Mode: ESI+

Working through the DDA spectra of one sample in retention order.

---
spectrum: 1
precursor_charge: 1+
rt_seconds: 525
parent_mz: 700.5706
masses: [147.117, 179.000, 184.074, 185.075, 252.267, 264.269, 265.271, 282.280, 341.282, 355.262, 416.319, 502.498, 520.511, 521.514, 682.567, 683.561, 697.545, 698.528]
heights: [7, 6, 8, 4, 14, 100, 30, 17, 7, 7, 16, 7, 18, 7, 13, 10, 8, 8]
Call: hexosylceramide; HexCer 18:1;O2/16:0; C40H77NO8; [M+H]+.
Peaks: 147.117: C11H15+ | 264.269: C18H34N+ | 282.280: C18H36NO+ | 502.498: C34H64NO+ | 520.511: C34H66NO2+

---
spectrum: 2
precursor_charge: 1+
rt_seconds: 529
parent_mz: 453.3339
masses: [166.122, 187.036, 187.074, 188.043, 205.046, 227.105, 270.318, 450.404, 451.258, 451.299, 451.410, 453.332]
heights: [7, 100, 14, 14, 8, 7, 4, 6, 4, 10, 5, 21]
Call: The ion is C28H46NaO3+. This ion alone may not settle the call. (p = 0.95).
Peaks: 187.036: C9H8NaO3+ | 187.074: C10H12NaO2+ | 227.105: C13H16NaO2+ | 453.332: C28H46NaO3+ (precursor)

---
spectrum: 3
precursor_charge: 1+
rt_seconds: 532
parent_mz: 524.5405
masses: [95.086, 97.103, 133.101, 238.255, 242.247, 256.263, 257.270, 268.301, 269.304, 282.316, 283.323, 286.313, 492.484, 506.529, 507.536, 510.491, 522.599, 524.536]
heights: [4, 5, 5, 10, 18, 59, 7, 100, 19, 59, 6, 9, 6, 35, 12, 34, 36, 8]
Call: Likely formula C34H69NO2 ([M+H]+, ion C34H70NO2+). (p = 0.93).
Peaks: 95.086: C7H11+ | 133.101: C10H13+ | 242.247: C15H32NO+ | 256.263: C16H34NO+ | 268.301: C18H38N+ | 282.316: C19H40N+ | 506.529: C34H68NO+ | 524.536: C34H70NO2+ (precursor)
Chance of each structure for C34H69NO2 [M+H]+: N-[(2S,3R)-3-hydroxyoctadecan-2-yl]hexadecanamide, CCCCCCCCCCCCCCCC(=O)NC(C)C(O)CCCCCCCCCCCCCCC (30%) | something else (70%)

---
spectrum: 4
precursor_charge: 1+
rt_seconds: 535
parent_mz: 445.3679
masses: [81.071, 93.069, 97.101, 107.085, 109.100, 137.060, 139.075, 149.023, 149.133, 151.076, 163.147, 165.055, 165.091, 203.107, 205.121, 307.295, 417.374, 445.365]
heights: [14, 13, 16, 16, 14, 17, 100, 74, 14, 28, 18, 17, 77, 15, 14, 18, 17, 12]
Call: The ion is C29H49O3+. (p = 0.98).
Peaks: 97.101: C7H13+ | 137.060: C8H9O2+ | 139.075: C8H11O2+ | 149.023: C8H5O3+ | 149.133: C11H17+ | 151.076: C9H11O2+ | 165.055: C9H9O3+ | 165.091: C10H13O2+ | 203.107: C13H15O2+ | 417.374: C28H49O2+ | 445.365: C29H49O3+ (precursor)
Chance of each structure for C29H48O3 [M+H]+: CC(=CC(=O)c1c(C)c(O)c(C)c(C)c1O)CCCC(C)CCCC(C)CCCC(C)C (6%) | CC(=CCC1=C(C)C(=O)C2(C)OC2(C)C1=O)CCCC(C)CCCC(C)CCCC(C)C (3%) | Cc1c(C)c2c(c(C=O)c1O)CCC(C)(CCCC(C)CCCC(C)CCCC(C)C)O2 (3%) | Cc1cc2c(c(C)c1O)C(=O)CC(C)(CCCC(C)CCCC(C)CCCCC(C)C)O2 (in silico) (3%) | something else (85%)

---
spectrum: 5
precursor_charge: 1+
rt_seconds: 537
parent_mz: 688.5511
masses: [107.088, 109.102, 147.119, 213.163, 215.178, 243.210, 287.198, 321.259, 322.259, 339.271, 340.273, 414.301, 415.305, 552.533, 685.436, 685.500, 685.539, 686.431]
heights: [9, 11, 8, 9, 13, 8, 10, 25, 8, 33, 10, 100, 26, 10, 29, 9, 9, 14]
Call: The ion is C42H74NO6+. Class: Steroids and steroid derivatives. (p = 0.95).
Peaks: 109.102: C8H13+ | 213.163: C16H21+ | 243.210: C18H27+ | 321.259: C24H33+ | 322.259: C16H36NO5+ | 414.301: C26H40NO3+

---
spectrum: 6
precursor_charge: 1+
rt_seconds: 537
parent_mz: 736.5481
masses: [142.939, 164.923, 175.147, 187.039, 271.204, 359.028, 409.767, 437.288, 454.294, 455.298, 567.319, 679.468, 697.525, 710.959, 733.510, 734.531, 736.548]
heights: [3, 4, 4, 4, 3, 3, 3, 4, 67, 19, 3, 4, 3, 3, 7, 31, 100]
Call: Likely formula C44H75NO6 ([M+Na]+, ion C44H75NNaO6+). Class: Steroids and steroid derivatives. (p = 0.91).
Peaks: 187.039: C11H7O3+ | 271.204: C17H28NaO+ | 437.288: C23H42NaO6+ | 736.548: C44H75NNaO6+ (precursor)
Chance of each structure for C44H75NO6 [M+Na]+: CCCCCCCCC=CCCCCCCCC(=O)OC1CCC2(C)C(CCC3C2CC(O)C2(C)C(C(C)CCC(=O)NCC(=O)O)CCC32)C1 (in silico) (8%) | CCCCCCCCC=CCCCCCCCC(=O)OC1CC2C(CCC3CC(O)CCC32C)C2CCC(C(C)CCC(=O)NCC(=O)O)C12C (in silico) (5%) | CCCCCCCCC=CCCCCCCCC(=O)OC1CC2CC(O)CCC2(C)C2CCC3(C)C(C(C)CCC(=O)NCC(=O)O)CCC3C12 (in silico) (3%) | something else (84%)

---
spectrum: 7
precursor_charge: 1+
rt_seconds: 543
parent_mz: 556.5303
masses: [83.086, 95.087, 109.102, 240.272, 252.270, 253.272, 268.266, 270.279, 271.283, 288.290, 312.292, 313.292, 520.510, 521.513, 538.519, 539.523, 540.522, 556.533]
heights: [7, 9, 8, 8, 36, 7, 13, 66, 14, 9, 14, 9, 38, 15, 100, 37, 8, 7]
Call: Likely formula C34H69NO4 ([M+H]+, ion C34H70NO4+). (p = 0.99).
Peaks: 83.086: C6H11+ | 95.087: C7H11+ | 109.102: C8H13+ | 252.270: C17H34N+ | 270.279: C17H36NO+ | 288.290: C17H38NO2+ | 520.510: C34H66NO2+ | 538.519: C34H68NO3+ | 556.533: C34H70NO4+ (precursor)

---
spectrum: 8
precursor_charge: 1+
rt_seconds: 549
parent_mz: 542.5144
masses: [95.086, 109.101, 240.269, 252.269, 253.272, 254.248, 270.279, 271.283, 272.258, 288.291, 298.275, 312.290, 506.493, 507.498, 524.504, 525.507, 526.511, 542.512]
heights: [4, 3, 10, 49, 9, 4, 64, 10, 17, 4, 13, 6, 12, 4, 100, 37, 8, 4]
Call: Likely formula C33H67NO4 ([M+H]+, ion C33H68NO4+). (p = 0.99).
Peaks: 95.086: C7H11+ | 240.269: C16H34N+ | 252.269: C17H34N+ | 270.279: C17H36NO+ | 272.258: C16H34NO2+ | 298.275: C18H36NO2+ | 312.290: C19H38NO2+ | 506.493: C33H64NO2+ | 524.504: C33H66NO3+ | 542.512: C33H68NO4+ (precursor)

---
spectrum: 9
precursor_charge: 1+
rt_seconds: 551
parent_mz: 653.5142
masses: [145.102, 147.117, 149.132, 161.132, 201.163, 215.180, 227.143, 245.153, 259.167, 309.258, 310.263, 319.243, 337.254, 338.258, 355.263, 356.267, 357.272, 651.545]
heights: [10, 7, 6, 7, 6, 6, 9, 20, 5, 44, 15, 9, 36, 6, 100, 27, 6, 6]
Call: Likely formula C42H68O5 ([M+H]+, ion C42H69O5+). Class: Steroids and steroid derivatives. (p = 0.91).
Peaks: 145.102: C11H13+ | 147.117: C11H15+ | 149.132: C11H17+ | 161.132: C12H17+ | 201.163: C15H21+ | 215.180: C16H23+ | 227.143: C16H19O+ | 245.153: C16H21O2+ | 309.258: C23H33+ | 319.243: C24H31+ | 337.254: C24H33O+ | 355.263: C24H35O2+
Chance of each structure for C42H68O5 [M+H]+: CCCCCC=CCC=CCCCCCCCC(=O)OC1CCC2(C)C(CCC3C2CC(=O)C2(C)C(C(C)CCC(=O)O)CCC32)C1 (in silico) (21%) | something else (79%)

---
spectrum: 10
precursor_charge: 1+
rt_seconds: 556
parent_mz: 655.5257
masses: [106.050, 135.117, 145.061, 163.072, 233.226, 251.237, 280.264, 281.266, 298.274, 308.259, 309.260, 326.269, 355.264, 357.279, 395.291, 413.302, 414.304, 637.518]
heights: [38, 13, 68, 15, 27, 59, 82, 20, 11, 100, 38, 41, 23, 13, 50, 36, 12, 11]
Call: Likely formula C37H70N2O7 ([M+H]+, ion C37H71N2O7+). Class: Carboxylic acids and derivatives. (p = 0.99).
Peaks: 106.050: C3H8NO3+ | 135.117: C10H15+ | 145.061: C5H9N2O3+ | 163.072: C5H11N2O4+ | 233.226: C17H29+ | 251.237: C17H31O+ | 280.264: C18H34NO+ | 298.274: C18H36NO2+ | 308.259: C19H34NO2+ | 326.269: C19H36NO3+ | 355.264: C24H35O2+ | 357.279: C24H37O2+ | 395.291: C22H39N2O4+ | 413.302: C22H41N2O5+ | 637.518: C37H69N2O6+
Chance of each structure for C37H70N2O7 [M+H]+: CC(C)CCCCCCCCCCCC(=O)OC(CCCCCCCCCCCC(C)C)CC(=O)NCC(=O)NC(CO)C(=O)O (49%) | NAGlySer 15:0/17:0, CCCCCCCCCCCCCCC(=O)OC(CCCCCCCC)CCCCCCCC(=O)NCC(=O)NC(CO)C(=O)O (5%) | something else (46%)

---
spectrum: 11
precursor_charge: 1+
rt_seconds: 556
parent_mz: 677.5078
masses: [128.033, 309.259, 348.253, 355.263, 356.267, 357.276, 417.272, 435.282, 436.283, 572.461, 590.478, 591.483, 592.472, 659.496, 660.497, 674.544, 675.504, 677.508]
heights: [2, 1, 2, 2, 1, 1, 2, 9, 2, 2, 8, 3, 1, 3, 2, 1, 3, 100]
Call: Likely formula C37H70N2O7 ([M+Na]+, ion C37H70N2NaO7+). Class: Carboxylic acids and derivatives. (p = 0.95).
Peaks: 128.033: C3H7NNaO3+ | 309.259: C23H33+ | 417.272: C22H38N2NaO4+ | 435.282: C22H40N2NaO5+ | 659.496: C37H68N2NaO6+
Chance of each structure for C37H70N2O7 [M+Na]+: CC(C)CCCCCCCCCCCC(=O)OC(CCCCCCCCCCCC(C)C)CC(=O)NCC(=O)NC(CO)C(=O)O (48%) | NAGlySer 15:0/17:0, CCCCCCCCCCCCCCC(=O)OC(CCCCCCCC)CCCCCCCC(=O)NCC(=O)NC(CO)C(=O)O (7%) | CCCC(C)CCCCCCCCCC(CC(=O)NCC(=O)NC(CO)C(=O)O)OC(=O)CCCCCCCCCCCC(C)C (5%) | something else (40%)

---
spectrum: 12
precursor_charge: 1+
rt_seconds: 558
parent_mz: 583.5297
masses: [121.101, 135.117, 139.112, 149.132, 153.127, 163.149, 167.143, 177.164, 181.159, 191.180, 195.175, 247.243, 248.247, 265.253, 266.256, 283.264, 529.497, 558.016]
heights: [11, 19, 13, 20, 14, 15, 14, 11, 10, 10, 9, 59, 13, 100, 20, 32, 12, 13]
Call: Likely formula C36H70O5 ([M+H]+, ion C36H71O5+). (p = 0.93).
Peaks: 121.101: C9H13+ | 135.117: C10H15+ | 139.112: C9H15O+ | 149.132: C11H17+ | 153.127: C10H17O+ | 163.149: C12H19+ | 167.143: C11H19O+ | 177.164: C13H21+ | 181.159: C12H21O+ | 191.180: C14H23+ | 195.175: C13H23O+ | 247.243: C18H31+ | 265.253: C18H33O+ | 283.264: C18H35O2+ | 529.497: C36H65O2+
Chance of each structure for C36H70O5 [M+H]+: 12-(12-hydroxyoctadecanoyloxy)octadecanoic acid, CCCCCCC(O)CCCCCCCCCCC(=O)OC(CCCCCC)CCCCCCCCCCC(=O)O (13%) | 12-(7-hydroxyoctadecanoyloxy)octadecanoic acid, CCCCCCCCCCCC(O)CCCCCC(=O)OC(CCCCCC)CCCCCCCCCCC(=O)O (6%) | something else (81%)
